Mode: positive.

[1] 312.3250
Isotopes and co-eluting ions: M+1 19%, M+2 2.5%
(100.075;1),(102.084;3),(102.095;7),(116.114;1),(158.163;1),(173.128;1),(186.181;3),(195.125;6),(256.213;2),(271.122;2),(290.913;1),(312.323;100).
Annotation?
No annotation. Elutes at 3.3 min. Energy setting: 20.

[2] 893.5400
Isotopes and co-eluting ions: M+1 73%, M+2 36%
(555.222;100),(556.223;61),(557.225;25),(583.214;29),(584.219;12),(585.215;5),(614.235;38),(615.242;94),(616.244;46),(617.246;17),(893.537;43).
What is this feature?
No annotation. Elutes at 5.1 min. Energy setting: 20.

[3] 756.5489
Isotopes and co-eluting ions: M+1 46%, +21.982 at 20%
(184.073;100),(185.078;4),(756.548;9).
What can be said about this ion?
Lipid: PC 34:3 (C42H78NO8P, [M+H]+). Elutes at 4.6 min. Energy setting: 20.
Fragment ions: 756.548: C42H79NO8P+ precursor; 184.073: C5H15NO4P+

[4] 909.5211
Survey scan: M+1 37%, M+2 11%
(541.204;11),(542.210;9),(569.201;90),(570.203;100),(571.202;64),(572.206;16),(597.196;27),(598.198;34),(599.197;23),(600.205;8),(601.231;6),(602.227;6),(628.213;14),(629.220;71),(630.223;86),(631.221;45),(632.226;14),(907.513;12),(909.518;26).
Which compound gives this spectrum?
No annotation. Elutes at 4.5 min. Energy setting: 20.

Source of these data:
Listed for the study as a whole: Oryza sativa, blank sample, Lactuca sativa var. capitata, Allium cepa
MS platform: Waters Xevo G2 Q-Tof
Sample: growth med: soil (promix and vermiculite); organism: Cucurbita maxima; tissue: leaf, stem
Title: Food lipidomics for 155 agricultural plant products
